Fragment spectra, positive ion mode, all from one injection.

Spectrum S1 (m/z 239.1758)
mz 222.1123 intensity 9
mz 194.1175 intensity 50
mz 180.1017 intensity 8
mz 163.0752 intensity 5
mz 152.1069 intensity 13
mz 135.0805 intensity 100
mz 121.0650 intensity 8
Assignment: Composition C13H23N2O2+; not identified further. Confidence 1.00. RT = 248 s.
Annotated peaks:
194.1175: C11H16NO2+ (loss of C2H7N)
180.1017: C10H14NO2+ (loss of C3H9N)
152.1069: C9H14NO+ (loss of C4H9NO)
135.0805: C9H11O+
121.0650: C8H9O+
Chance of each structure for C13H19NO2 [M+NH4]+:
N-[2-(4-methoxyphenyl)ethyl]butanamide, CCCC(=O)NCCc1ccc(OC)cc1 (39%)
none of these (61%)

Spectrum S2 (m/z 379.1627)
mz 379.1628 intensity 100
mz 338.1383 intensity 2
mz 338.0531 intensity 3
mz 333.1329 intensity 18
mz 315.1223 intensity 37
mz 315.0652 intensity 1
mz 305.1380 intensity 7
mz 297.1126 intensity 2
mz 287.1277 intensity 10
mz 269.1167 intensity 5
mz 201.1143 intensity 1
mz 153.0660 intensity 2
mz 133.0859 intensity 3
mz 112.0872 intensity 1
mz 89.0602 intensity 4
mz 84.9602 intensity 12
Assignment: C20H24N2NaO4+; most likely C20H24N2O4 as [M+Na]+. No structure assigned. Another ion of the same compound would help confirm this. Confidence 0.90. RT = 231 s.
Annotated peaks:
379.1628: precursor
333.1329: C19H20NNaO3+•
305.1380: C18H20NNaO2+•
297.1126: C18H17O4+ (loss of C2H7N2Na)
287.1277: C17H19O4+ (loss of C3H5N2Na)
153.0660: C7H9N2O2+

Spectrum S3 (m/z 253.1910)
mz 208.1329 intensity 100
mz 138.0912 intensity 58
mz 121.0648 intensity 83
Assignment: Composition C14H25N2O2+; not identified further. Class: Phenols. Confidence 1.00. RT = 233 s.
Annotated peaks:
208.1329: C12H18NO2+ (loss of C2H7N)
138.0912: C8H12NO+
121.0648: C8H9O+

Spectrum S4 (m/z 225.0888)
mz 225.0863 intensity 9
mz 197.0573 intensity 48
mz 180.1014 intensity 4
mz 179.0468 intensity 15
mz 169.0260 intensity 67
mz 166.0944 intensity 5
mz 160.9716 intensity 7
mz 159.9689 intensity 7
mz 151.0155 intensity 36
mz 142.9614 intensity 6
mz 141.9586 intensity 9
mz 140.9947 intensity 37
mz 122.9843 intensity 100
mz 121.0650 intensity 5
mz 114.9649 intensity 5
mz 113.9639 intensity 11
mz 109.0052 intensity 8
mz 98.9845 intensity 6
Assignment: C8H18O5P+; most likely C8H17O5P as [M+H]+. No structure assigned. Class: Organic phosphonic acids and derivatives. Confidence 0.98. RT = 253 s.
Annotated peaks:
225.0863: precursor
197.0573: C6H14O5P+ (loss of C2H4)
179.0468: C6H12O4P+ (loss of C2H6O)
169.0260: C4H10O5P+ (loss of C4H8)
151.0155: C4H8O4P+ (loss of C4H10O)
140.9947: C2H6O5P+ (loss of C6H12)
122.9843: C2H4O4P+
121.0650: C8H9O+
109.0052: C2H6O3P+
98.9845: H4O4P+
Chance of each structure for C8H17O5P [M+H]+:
Triethyl phosphonoacetate, CCOC(=O)CP(=O)(OCC)OCC (24%)
none of these (76%)

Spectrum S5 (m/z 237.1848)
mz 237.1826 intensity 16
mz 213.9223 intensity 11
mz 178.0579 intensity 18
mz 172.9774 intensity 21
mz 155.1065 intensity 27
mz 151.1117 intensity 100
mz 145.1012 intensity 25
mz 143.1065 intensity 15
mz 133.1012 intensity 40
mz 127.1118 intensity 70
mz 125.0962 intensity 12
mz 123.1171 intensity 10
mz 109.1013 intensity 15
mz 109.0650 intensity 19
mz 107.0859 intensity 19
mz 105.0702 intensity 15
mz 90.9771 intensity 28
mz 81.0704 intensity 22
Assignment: Composition C15H25O2+; not identified further. Confidence 1.00. RT = 256 s.
Annotated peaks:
237.1826: precursor
155.1065: C9H15O2+ (loss of C6H10)
151.1117: C10H15O+ (loss of C5H10O)
143.1065: C8H15O2+ (loss of C7H10)
133.1012: C10H13+
127.1118: C8H15O+
125.0962: C8H13O+
123.1171: C9H15+
109.1013: C8H13+
109.0650: C7H9O+
107.0859: C8H11+
105.0702: C8H9+
81.0704: C6H9+

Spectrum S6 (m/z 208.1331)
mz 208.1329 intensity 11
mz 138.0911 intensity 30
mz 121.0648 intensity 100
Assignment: Composition C12H18NO2+; not identified further. Class: Phenols. Confidence 1.00. RT = 238 s.
Annotated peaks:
208.1329: precursor
138.0911: C8H12NO+ (loss of C4H6O)
121.0648: C8H9O+ (loss of C4H9NO)

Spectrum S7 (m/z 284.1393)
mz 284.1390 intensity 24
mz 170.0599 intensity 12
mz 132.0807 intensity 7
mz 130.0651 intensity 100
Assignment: Level 2: cyclo(L-Trp-L-Pro) | C16H17N3O2 | [M+H]+ | O=C1NC(Cc2c[nH]c3ccccc23)C(=O)N2CCCC12. Belongs to Carboxylic acids and derivatives. RT = 244 s.
Annotated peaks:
284.1390: precursor
170.0599: C11H8NO+
132.0807: C9H10N+ from *Cc1c[nH]c2ccccc12
130.0651: C9H8N+ indolylmethyl (quinolinium)

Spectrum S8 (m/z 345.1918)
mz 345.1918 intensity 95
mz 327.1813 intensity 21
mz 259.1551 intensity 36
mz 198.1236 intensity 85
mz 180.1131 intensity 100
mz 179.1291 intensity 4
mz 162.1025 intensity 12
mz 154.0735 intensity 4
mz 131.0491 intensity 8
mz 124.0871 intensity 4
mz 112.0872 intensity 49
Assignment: C18H25N4O3+; most likely C18H24N4O3 as [M+H]+. No structure assigned. Confidence 0.88. RT = 212 s.
Annotated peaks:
345.1918: precursor
327.1813: C18H23N4O2+ (loss of H2O)
259.1551: C14H19N4O+ (loss of C4H6O2)
198.1236: C9H16N3O2+
180.1131: C9H14N3O+
162.1025: C9H12N3+
131.0491: C9H7O+
112.0872: C5H10N3+

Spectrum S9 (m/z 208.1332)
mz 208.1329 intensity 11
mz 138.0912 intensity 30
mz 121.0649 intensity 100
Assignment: Composition C12H18NO2+; not identified further. Class: Phenols. Confidence 1.00. RT = 233 s.
Annotated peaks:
208.1329: precursor
138.0912: C8H12NO+ (loss of C4H6O)
121.0649: C8H9O+ (loss of C4H9NO)

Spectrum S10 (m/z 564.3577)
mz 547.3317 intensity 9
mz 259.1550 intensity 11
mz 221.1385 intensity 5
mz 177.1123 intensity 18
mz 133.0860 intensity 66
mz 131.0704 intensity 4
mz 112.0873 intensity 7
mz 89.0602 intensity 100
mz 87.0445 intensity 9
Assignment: C24H50O13, [M+NH4]+: dodecaethylene glycol or an isomer (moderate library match). OCCOCCOCCOCCOCCOCCOCCOCCOCCOCCOCCOCCO. Compound class: Organic oxygen compounds > Organooxygen compounds. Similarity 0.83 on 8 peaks. RT = 220 s.
Annotated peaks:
547.3317: C24H51O13+ (loss of NH3)
221.1385: C10H21O5+
177.1123: C8H17O4+
133.0860: C6H13O3+
131.0704: C6H11O3+
89.0602: C4H9O2+
87.0445: C4H7O2+

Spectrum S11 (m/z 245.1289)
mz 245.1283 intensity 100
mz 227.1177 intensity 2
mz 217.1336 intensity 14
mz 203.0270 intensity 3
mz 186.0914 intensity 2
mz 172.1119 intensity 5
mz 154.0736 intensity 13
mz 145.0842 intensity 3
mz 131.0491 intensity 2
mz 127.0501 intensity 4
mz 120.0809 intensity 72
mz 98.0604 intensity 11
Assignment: Composition C14H17N2O2+; not identified further. Class: Carboxylic acids and derivatives. Confidence 1.00. RT = 256 s.
Annotated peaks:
245.1283: precursor
217.1336: C13H17N2O+ (loss of CO)
172.1119: C12H14N+ (loss of C2H3NO2)
154.0736: C7H10N2O2+•
127.0501: C5H7N2O2+
120.0809: C8H10N+
98.0604: C5H8NO+

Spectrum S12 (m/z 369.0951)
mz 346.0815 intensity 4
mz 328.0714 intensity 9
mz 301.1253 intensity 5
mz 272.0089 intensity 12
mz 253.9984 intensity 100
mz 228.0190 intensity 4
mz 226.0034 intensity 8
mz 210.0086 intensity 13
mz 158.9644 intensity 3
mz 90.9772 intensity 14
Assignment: No annotation. RT = 216 s

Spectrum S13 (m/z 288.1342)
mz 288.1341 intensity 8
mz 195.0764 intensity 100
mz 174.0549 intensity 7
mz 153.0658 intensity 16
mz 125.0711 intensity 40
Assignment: Composition C15H18N3O3+; not identified further. Confidence 1.00. RT = 221 s.
Annotated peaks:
288.1341: precursor
195.0764: C9H11N2O3+ (loss of C6H7N)
174.0549: C10H8NO2+
153.0658: C7H9N2O2+
125.0711: C6H9N2O+

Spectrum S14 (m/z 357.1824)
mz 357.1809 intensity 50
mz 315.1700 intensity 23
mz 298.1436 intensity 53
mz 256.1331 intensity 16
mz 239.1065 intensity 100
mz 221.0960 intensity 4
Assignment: C20H25N2O4+; most likely C20H24N2O4 as [M+H]+. No structure assigned. Class: Phenols. Confidence 0.97. RT = 226 s.
Annotated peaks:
357.1809: precursor
315.1700: C18H23N2O3+ (loss of C2H2O)
298.1436: C18H20NO3+ (loss of C2H5NO)
256.1331: C16H18NO2+
239.1065: C16H15O2+
Chance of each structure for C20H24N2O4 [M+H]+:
CC(=O)NCCc1ccc(O)c(-c2cc(CCNC(C)=O)ccc2O)c1 (23%)
CC(=O)NCCc1ccc(O)cc1-c1cc(O)ccc1CCNC(C)=O (in silico) (6%)
none of these (71%)

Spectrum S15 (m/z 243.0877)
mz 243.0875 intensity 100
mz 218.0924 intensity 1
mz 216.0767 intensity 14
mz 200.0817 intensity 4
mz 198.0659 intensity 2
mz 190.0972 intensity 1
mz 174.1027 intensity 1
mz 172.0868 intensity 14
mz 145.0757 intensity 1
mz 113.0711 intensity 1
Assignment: [M+H]+, C12H10N4O2, Oc1nc(O)nc2nc3cc(C)c(C)cc3nc12, lumichrome [level 2]. (Pteridines and derivatives). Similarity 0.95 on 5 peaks. RT = 252 s.
Annotated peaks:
243.0875: precursor
216.0767: C11H10N3O2+ (loss of HCN)
200.0817: C11H10N3O+ (loss of HNCO)
198.0659: C11H8N3O+ (loss of CH3NO)
172.0868: C10H10N3+ (loss of C2HNO2)

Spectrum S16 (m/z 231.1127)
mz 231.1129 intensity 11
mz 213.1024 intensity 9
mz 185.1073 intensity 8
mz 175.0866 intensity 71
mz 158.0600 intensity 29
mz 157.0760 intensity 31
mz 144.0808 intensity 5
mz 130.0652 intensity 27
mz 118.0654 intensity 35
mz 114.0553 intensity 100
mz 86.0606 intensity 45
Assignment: Composition C13H15N2O2+; not identified further. Class: Indoles and derivatives. Confidence 1.00. RT = 259 s.
Annotated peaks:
231.1129: precursor
213.1024: C13H13N2O+ (loss of H2O)
185.1073: C12H13N2+ (loss of CH2O2)
175.0866: C10H11N2O+ (loss of C3H4O)
158.0600: C10H8NO+ (loss of C3H7NO)
157.0760: C10H9N2+ (loss of C3H6O2)
144.0808: C10H10N+ (loss of C3H5NO2)
130.0652: C9H8N+
118.0654: C8H8N+
114.0553: C5H8NO2+
86.0606: C4H8NO+

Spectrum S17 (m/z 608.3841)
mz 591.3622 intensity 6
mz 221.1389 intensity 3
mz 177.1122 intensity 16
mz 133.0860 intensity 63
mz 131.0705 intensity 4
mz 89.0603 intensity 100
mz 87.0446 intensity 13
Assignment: Formula C26H54O14, ion [M+NH4]+. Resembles HO-PEG13-OH (C(COCCOCCOCCO)OCCOCCOCCOCCOCCOCCOCCOCCOCCO) but not peak for peak; possibly an isomer. RT = 221 s.
Annotated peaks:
221.1389: C10H21O5+
177.1122: C8H17O4+
133.0860: C6H13O3+
89.0603: C4H9O2+
87.0446: C4H7O2+

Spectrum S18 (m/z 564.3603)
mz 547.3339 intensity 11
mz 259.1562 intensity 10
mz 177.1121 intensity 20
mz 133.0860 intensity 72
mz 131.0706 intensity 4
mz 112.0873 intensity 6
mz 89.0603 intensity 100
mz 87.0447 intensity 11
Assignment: Level 3: C24H50O13 | [M+NH4]+ | dodecaethylene glycol or isomer | C(COCCOCCOCCOCCOCCOCCOCCOCCOCCO)OCCOCCO. (Organooxygen compounds). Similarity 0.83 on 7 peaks. RT = 220 s.
Annotated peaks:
547.3339: C24H51O13+ (loss of NH3)
177.1121: C8H17O4+
133.0860: C6H13O3+
131.0706: C6H11O3+
89.0603: C4H9O2+
87.0447: C4H7O2+

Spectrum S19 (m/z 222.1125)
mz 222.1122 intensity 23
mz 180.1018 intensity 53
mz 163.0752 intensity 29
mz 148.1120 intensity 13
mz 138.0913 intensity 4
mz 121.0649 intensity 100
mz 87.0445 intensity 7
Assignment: C12H16NO3+; most likely C12H15NO3 as [M+H]+. No structure assigned. Confidence 0.96. RT = 249 s.
Annotated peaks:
222.1122: precursor
180.1018: C10H14NO2+ (loss of C2H2O)
163.0752: C10H11O2+ (loss of C2H5NO)
148.1120: C10H14N+ (loss of C2H2O3)
138.0913: C8H12NO+ (loss of C4H4O2)
121.0649: C8H9O+
87.0445: C4H7O2+
Chance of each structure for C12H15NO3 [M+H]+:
N,O-Diacetyltyramine, CC(=O)NCCc1ccc(OC(C)=O)cc1 (43%)
none of these (57%)

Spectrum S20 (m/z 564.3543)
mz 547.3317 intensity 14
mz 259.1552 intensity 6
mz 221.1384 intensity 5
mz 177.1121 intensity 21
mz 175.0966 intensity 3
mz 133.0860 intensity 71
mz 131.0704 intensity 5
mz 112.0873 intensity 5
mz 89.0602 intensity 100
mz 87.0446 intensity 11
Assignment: dodecaethylene glycol, OCCOCCOCCOCCOCCOCCOCCOCCOCCOCCOCCOCCO; C24H50O13, [M+NH4]+. No standard was run. Class: Organooxygen compounds. Confidence 0.97. RT = 219 s.
Annotated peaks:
547.3317: C24H51O13+ (loss of NH3)
259.1552: C13H23O5+
221.1384: C10H21O5+ from *CCOCCOCCOCCOCCO
177.1121: C8H17O4+ from *CCOCCOCCOCCO
133.0860: C6H13O3+ from *CCOCCOCCO
131.0704: C6H11O3+
89.0602: C4H9O2+ from *CCOCCO
87.0446: C4H7O2+
Chance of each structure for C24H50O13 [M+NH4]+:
dodecaethylene glycol, OCCOCCOCCOCCOCCOCCOCCOCCOCCOCCOCCOCCO (97%)
none of these (3%)

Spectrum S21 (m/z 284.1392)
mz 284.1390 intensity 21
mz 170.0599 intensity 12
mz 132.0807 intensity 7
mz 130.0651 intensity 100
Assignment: [M+H]+, C16H17N3O2, O=C1NC(Cc2c[nH]c3ccccc23)C(=O)N2CCCC12, cyclo(L-Trp-L-Pro) [level 2]. (Organic acids and derivatives / Carboxylic acids and derivatives). RT = 239 s.
Annotated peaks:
284.1390: precursor
170.0599: C11H8NO+
132.0807: C9H10N+ from *Cc1c[nH]c2ccccc12
130.0651: C9H8N+ indolylmethyl (quinolinium)

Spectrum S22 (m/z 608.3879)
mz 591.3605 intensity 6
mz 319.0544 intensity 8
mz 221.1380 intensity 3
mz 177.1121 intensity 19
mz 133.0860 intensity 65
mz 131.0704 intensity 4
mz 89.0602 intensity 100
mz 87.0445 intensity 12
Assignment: C26H54O14, [M+NH4]+: HO-PEG13-OH or an isomer (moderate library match). OCCOCCOCCOCCOCCOCCOCCOCCOCCOCCOCCOCCOCCO. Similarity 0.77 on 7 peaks. RT = 220 s.
Annotated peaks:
221.1380: C10H21O5+
177.1121: C8H17O4+
133.0860: C6H13O3+
89.0602: C4H9O2+
87.0445: C4H7O2+

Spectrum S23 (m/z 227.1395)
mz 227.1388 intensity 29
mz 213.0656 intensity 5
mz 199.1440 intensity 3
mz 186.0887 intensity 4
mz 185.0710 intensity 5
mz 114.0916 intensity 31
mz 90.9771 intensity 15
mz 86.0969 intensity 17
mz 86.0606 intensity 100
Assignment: Composition C11H19N2O3+; not identified further. Class: Carboxylic acids and derivatives. Confidence 1.00. RT = 244 s.
Annotated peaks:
227.1388: precursor
114.0916: C6H12NO+
86.0969: C5H12N+
86.0606: C4H8NO+

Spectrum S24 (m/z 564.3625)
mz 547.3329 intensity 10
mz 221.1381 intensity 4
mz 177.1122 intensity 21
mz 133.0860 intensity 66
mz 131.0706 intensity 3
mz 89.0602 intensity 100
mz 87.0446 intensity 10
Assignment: [M+NH4]+, C24H50O13, C(COCCOCCOCCO)OCCOCCOCCOCCOCCOCCOCCOCCO, dodecaethylene glycol [level 2] Regioisomers cannot be ruled out by MS2. (Organic oxygen compounds > Organooxygen compounds). RT = 217 s.
Annotated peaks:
547.3329: C24H51O13+ (loss of NH3)
221.1381: C10H21O5+ from *CCOCCOCCOCCOCCO
177.1122: C8H17O4+ from *CCOCCOCCOCCO
133.0860: C6H13O3+ from *CCOCCOCCO
131.0706: C6H11O3+
89.0602: C4H9O2+ from *CCOCCO
87.0446: C4H7O2+

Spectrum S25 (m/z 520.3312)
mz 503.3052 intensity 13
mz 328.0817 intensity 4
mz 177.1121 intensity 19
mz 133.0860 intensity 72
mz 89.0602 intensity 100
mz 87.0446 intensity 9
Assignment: undecaethylene glycol, C22H46O12, [M+NH4]+, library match (level 2). SMILES OCCOCCOCCOCCOCCOCCOCCOCCOCCOCCOCCO. (Organic oxygen compounds / Organooxygen compounds). RT = 213 s.
Annotated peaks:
503.3052: C22H47O12+ (loss of NH3)
177.1121: C8H17O4+ from *CCOCCOCCOCCO
133.0860: C6H13O3+ from *CCOCCOCCO
89.0602: C4H9O2+ from *CCOCCO
87.0446: C4H7O2+

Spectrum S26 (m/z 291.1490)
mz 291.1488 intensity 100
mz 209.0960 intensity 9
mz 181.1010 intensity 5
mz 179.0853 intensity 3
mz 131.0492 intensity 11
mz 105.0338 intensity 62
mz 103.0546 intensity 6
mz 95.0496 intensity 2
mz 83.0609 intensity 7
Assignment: C19H19N2O+; most likely C19H18N2O as [M+H]+. No structure assigned. Confidence 0.71. RT = 243 s.
Annotated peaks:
291.1488: precursor
209.0960: C15H13O+ (loss of C4H6N2)
181.1010: C14H13+
179.0853: C14H11+
131.0492: C9H7O+
105.0338: C7H5O+
103.0546: C8H7+
83.0609: C4H7N2+

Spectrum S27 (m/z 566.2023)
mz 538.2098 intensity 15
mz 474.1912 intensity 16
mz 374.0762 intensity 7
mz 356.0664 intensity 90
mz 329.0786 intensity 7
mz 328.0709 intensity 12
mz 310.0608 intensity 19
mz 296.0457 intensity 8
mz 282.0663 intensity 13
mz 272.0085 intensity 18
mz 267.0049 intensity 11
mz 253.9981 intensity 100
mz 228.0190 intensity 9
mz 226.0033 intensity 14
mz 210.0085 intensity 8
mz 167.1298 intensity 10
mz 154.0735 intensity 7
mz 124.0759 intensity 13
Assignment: No confident match or formula. RT = 207 s

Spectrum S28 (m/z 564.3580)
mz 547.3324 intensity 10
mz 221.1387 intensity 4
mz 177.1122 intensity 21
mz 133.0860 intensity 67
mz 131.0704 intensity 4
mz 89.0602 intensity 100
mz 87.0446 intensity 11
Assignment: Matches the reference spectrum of dodecaethylene glycol. Formula C24H50O13, ion [M+NH4]+, structure OCCOCCOCCOCCOCCOCCOCCOCCOCCOCCOCCOCCO. Belongs to Organooxygen compounds. RT = 217 s.
Annotated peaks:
547.3324: C24H51O13+ (loss of NH3)
221.1387: C10H21O5+ from *CCOCCOCCOCCOCCO
177.1122: C8H17O4+ from *CCOCCOCCOCCO
133.0860: C6H13O3+ from *CCOCCOCCO
131.0704: C6H11O3+
89.0602: C4H9O2+ from *CCOCCO
87.0446: C4H7O2+

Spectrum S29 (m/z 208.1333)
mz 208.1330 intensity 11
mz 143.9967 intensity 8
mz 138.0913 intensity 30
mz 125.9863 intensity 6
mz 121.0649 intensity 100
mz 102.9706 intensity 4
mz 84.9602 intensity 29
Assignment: Composition C12H18NO2+; not identified further. Class: Phenols. Confidence 1.00. RT = 244 s.
Annotated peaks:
208.1330: precursor
138.0913: C8H12NO+ (loss of C4H6O)
121.0649: C8H9O+ (loss of C4H9NO)

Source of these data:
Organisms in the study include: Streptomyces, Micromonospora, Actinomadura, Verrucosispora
MS platform: Q Exactive
Study design: Marine actinomycete strains isolated from sediments were cultured under identical conditions and their ethyl acetate crude extracts profiled by untargeted LC-MS/MS. The study compares metabolite profiles across strains and genera to assess the influence of taxonomy.
Run details: strain: PTE-031; extract: ethyl acetate; medium: medium A1; method: Q Exactive, C18, positive mode; time: 7 days; material: bacterial culture crude extract
Project: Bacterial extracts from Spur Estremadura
